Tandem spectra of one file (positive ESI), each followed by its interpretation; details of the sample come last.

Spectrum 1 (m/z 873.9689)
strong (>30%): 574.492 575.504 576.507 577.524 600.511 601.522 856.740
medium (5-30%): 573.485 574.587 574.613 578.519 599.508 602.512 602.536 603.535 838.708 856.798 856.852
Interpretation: No annotation. RT = 10.7 min

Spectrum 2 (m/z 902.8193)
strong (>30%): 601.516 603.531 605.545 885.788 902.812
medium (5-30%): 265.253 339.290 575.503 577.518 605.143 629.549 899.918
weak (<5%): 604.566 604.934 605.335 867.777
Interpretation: [M+NH4]+ of TG 54:3, C57H104O6 (rule-based lipid annotation). RT = 10.7 min.
Peaks:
265.253 C18H33O+
339.290 C21H39O3+
575.503 C37H67O4+
577.518 C37H69O4+
604.566 C39H74NO3+
629.549 C41H73O4+
867.777 C57H103O5+ loss of H2O + NH3
885.788 C57H105O6+ loss of NH3
902.812 C57H108NO6+ precursor

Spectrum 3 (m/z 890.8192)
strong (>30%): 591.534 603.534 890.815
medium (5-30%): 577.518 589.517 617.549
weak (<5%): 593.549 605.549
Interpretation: triacylglycerol; TG 53:2; C56H104O6; [M+NH4]+. Only the total of carbons and double bonds is known. RT = 10.8 min.
Peaks:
577.518 C37H69O4+
589.517 C38H69O4+
591.534 C38H71O4+
593.549 C38H73O4+
603.534 C39H71O4+
605.549 C39H73O4+
617.549 C40H73O4+
890.815 C56H108NO6+ precursor

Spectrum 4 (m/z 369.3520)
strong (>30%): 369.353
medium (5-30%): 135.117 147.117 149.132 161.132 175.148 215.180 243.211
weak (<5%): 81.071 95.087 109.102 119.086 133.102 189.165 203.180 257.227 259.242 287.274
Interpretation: Ion formula C27H45+; adduct and structure open. Class: Steroids and steroid derivatives. RT = 10.8 min.
Peaks:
81.071 C6H9+
95.087 C7H11+
109.102 C8H13+
119.086 C9H11+
133.102 C10H13+
135.117 C10H15+
147.117 C11H15+
149.132 C11H17+
161.132 C12H17+
175.148 C13H19+
189.165 C14H21+
203.180 C15H23+
215.180 C16H23+
243.211 C18H27+
257.227 C19H29+
259.242 C19H31+
287.274 C21H35+ loss of C6H10
369.353 C27H45+ precursor

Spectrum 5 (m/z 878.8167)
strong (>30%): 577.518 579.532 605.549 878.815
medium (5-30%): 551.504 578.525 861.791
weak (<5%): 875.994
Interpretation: triacylglycerol; TG 52:1; C55H104O6; [M+NH4]+. RT = 10.8 min.
Peaks:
551.504 C35H67O4+
577.518 C37H69O4+
579.532 C37H71O4+
605.549 C39H73O4+
861.791 C55H105O6+ loss of NH3
878.815 C55H108NO6+ precursor

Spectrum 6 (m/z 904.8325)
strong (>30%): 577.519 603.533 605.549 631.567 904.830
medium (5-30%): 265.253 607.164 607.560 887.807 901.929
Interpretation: Lipid: TG 54:2 (C57H106O6, [M+NH4]+). RT = 10.8 min.
Peaks:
265.253 C18H33O+
577.519 C37H69O4+
603.533 C39H71O4+
605.549 C39H73O4+
631.567 C41H75O4+
887.807 C57H107O6+ loss of NH3
904.830 C57H110NO6+ precursor

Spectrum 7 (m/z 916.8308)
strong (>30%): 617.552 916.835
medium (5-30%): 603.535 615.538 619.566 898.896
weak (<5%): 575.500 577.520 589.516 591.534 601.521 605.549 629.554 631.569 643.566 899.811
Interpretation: Level 3: TG 55:3 | C58H106O6 | [M+NH4]+. RT = 10.9 min.
Peaks:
577.520 C37H69O4+
589.516 C38H69O4+
591.534 C38H71O4+
601.521 C39H69O4+
603.535 C39H71O4+
605.549 C39H73O4+
615.538 C40H71O4+
617.552 C40H73O4+
619.566 C40H75O4+
629.554 C41H73O4+
631.569 C41H75O4+
643.566 C42H75O4+
899.811 C58H107O6+ loss of NH3
916.835 C58H110NO6+ precursor

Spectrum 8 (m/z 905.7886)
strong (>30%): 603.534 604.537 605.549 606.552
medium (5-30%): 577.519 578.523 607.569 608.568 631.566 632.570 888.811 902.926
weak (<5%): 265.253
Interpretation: Unassigned. RT = 10.9 min

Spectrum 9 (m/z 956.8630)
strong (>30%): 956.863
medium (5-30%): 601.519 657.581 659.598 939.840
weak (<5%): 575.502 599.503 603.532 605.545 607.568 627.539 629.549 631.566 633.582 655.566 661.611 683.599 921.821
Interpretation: [M+NH4]+ of TG 58:4, C61H110O6 (rule-based lipid annotation). Sum composition; the individual chains are not resolved. RT = 11.0 min.
Peaks:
575.502 C37H67O4+
599.503 C39H67O4+
601.519 C39H69O4+
603.532 C39H71O4+
607.568 C39H75O4+
627.539 C41H71O4+
629.549 C41H73O4+
631.566 C41H75O4+
633.582 C41H77O4+
655.566 C43H75O4+
657.581 C43H77O4+
659.598 C43H79O4+
661.611 C43H81O4+
683.599 C45H79O4+
939.840 C61H111O6+ loss of NH3
956.863 C61H114NO6+ precursor

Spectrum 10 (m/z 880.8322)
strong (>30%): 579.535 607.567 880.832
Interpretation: triacylglycerol; TG 52:0; C55H106O6; [M+NH4]+. RT = 11.1 min.
Peaks:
579.535 C37H71O4+
607.567 C39H75O4+
880.832 C55H110NO6+ precursor

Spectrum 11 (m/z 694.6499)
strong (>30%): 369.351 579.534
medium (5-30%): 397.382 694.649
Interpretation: Lipid: CE 20:2 (C47H80O2, [M+NH4]+). RT = 11.1 min.
Peaks:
369.351 C27H45+
397.382 C29H49+
694.649 C47H84NO2+ precursor

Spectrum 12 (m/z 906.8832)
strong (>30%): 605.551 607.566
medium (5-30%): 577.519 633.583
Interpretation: No annotation. RT = 11.1 min

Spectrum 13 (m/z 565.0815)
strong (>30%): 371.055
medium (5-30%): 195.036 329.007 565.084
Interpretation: Unknown. RT = 11.1 min

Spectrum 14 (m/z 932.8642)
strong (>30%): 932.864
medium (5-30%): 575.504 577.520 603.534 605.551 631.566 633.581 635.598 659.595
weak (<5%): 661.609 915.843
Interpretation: [M+NH4]+ of TG 56:2, C59H110O6 (rule-based lipid annotation). RT = 11.2 min.
Peaks:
575.504 C37H67O4+
577.520 C37H69O4+
603.534 C39H71O4+
605.551 C39H73O4+
631.566 C41H75O4+
633.581 C41H77O4+
635.598 C41H79O4+
659.595 C43H79O4+
915.843 C59H111O6+ loss of NH3
932.864 C59H114NO6+ precursor

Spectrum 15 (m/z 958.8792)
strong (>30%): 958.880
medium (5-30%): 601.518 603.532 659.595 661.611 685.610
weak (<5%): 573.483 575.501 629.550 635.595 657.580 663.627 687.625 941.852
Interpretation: Lipid: TG 58:3 (C61H112O6, [M+NH4]+). RT = 11.2 min.
Peaks:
575.501 C37H67O4+
601.518 C39H69O4+
603.532 C39H71O4+
629.550 C41H73O4+
635.595 C41H79O4+
657.580 C43H77O4+
659.595 C43H79O4+
661.611 C43H81O4+
663.627 C43H83O4+
685.610 C45H81O4+
687.625 C45H83O4+
941.852 C61H113O6+ loss of NH3
958.880 C61H116NO6+ precursor

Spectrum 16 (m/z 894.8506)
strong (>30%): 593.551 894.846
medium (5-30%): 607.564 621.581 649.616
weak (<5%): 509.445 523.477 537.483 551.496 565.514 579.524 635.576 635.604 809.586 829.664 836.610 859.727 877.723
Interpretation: [M+NH4]+ of TG 53:0, C56H108O6 (rule-based lipid annotation). RT = 11.2 min.
Peaks:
593.551 C38H73O4+
607.564 C39H75O4+
621.581 C40H77O4+
649.616 C42H81O4+
894.846 C56H112NO6+ precursor

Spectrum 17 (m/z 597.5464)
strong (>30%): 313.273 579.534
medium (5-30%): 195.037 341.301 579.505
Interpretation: Ion C37H73O5+, likely [M+H]+ of C37H72O5; structure open. Class: Glycerolipids. RT = 11.3 min.
Peaks:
313.273 C19H37O3+
579.534 C37H71O4+ loss of H2O

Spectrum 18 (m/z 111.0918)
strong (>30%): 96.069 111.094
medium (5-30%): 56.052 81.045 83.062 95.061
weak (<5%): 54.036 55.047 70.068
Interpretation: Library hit: 2-Ethyl-4-methyl-1H-imidazole; C6H10N2; [M+H]+; CCc1nc(C)c[nH]1. Belongs to Organoheterocyclic compounds > Azoles. RT = 11.3 min.
Peaks:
81.045 C4H5N2+ loss of C2H6
83.062 C4H7N2+ loss of C2H4
95.061 C5H7N2+ loss of CH4

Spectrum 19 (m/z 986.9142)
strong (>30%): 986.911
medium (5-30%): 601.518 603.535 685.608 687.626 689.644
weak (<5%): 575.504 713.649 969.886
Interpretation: Level 3: TG 60:3 | C63H116O6 | [M+NH4]+. RT = 11.4 min.
Peaks:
575.504 C37H67O4+
601.518 C39H69O4+
603.535 C39H71O4+
687.626 C45H83O4+
689.644 C45H85O4+
713.649 C47H85O4+
969.886 C63H117O6+ loss of NH3
986.911 C63H120NO6+ precursor

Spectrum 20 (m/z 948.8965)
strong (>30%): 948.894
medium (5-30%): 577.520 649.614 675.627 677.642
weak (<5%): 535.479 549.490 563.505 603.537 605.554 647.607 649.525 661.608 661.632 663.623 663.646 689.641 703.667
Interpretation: Lipid: TG 57:1 (C60H114O6, [M+NH4]+). RT = 11.5 min.
Peaks:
549.490 C35H65O4+
563.505 C36H67O4+
577.520 C37H69O4+
605.554 C39H73O4+
649.614 C42H81O4+
675.627 C44H83O4+
677.642 C44H85O4+
689.641 C45H85O4+
948.894 C60H118NO6+ precursor

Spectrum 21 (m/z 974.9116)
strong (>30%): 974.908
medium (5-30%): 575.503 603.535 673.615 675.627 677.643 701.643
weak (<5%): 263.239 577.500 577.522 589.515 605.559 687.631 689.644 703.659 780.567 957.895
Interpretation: Lipid: TG 59:2 (C62H116O6, [M+NH4]+). RT = 11.5 min.
Peaks:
263.239 C18H31O+
575.503 C37H67O4+
577.522 C37H69O4+
603.535 C39H71O4+
673.615 C44H81O4+
675.627 C44H83O4+
677.643 C44H85O4+
687.631 C45H83O4+
689.644 C45H85O4+
701.643 C46H85O4+
703.659 C46H87O4+
974.908 C62H120NO6+ precursor

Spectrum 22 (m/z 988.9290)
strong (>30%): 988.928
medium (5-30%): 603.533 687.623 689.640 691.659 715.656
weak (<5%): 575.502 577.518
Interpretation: Level 3: TG 60:2 | C63H118O6 | [M+NH4]+. RT = 11.7 min.
Peaks:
575.502 C37H67O4+
577.518 C37H69O4+
603.533 C39H71O4+
691.659 C45H87O4+
715.656 C47H87O4+
988.928 C63H122NO6+ precursor

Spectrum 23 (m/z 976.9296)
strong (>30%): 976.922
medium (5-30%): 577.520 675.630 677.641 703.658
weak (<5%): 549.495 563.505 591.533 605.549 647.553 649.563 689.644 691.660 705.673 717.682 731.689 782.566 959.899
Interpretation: Level 3: TG 59:1 | C62H118O6 | [M+NH4]+. Sum composition; the individual chains are not resolved. RT = 11.8 min.
Peaks:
563.505 C36H67O4+
577.520 C37H69O4+
591.533 C38H71O4+
605.549 C39H73O4+
675.630 C44H83O4+
689.644 C45H85O4+
691.660 C45H87O4+
703.658 C46H87O4+
705.673 C46H89O4+
717.682 C47H89O4+
731.689 C48H91O4+
959.899 C62H119O6+ loss of NH3
976.922 C62H122NO6+ precursor

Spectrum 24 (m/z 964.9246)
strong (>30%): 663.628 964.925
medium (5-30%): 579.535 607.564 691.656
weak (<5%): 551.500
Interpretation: [M+NH4]+ of TG 58:0, C61H118O6 (rule-based lipid annotation). Sum composition; the individual chains are not resolved. RT = 11.9 min.
Peaks:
579.535 C37H71O4+
607.564 C39H75O4+
663.628 C43H83O4+
691.656 C45H87O4+
964.925 C61H122NO6+ precursor

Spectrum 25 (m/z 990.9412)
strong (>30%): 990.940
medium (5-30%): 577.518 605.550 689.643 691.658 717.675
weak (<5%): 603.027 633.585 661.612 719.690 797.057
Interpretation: [M+NH4]+ of TG 60:1, C63H120O6 (rule-based lipid annotation). RT = 11.9 min.
Peaks:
577.518 C37H69O4+
605.550 C39H73O4+
633.585 C41H77O4+
661.612 C43H81O4+
689.643 C45H85O4+
691.658 C45H87O4+
717.675 C47H89O4+
719.690 C47H91O4+
990.940 C63H124NO6+ precursor

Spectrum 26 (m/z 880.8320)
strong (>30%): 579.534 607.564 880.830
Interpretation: Level 3: TG 52:0 | C55H106O6 | [M+NH4]+. RT = 12.8 min.
Peaks:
579.534 C37H71O4+
607.564 C39H75O4+
880.830 C55H110NO6+ precursor

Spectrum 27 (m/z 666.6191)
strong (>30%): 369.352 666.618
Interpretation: cholesteryl ester; CE 18:2; C45H76O2; [M+NH4]+. RT = 13.3 min.
Peaks:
369.352 C27H45+
666.618 C45H80NO2+ precursor

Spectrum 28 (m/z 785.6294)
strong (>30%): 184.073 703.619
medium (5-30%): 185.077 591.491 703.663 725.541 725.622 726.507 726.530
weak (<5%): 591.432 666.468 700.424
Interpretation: Unassigned. RT = 13.6 min

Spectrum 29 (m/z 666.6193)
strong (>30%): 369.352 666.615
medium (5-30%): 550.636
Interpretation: Level 3: CE 18:2 | C45H76O2 | [M+NH4]+. RT = 13.7 min.
Peaks:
369.352 C27H45+
666.615 C45H80NO2+ precursor

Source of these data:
Source: Homo sapiens
Method: positive mode QTOF
Material: fasted plasma
Clinical group: bipolar disorder (type I)
Project: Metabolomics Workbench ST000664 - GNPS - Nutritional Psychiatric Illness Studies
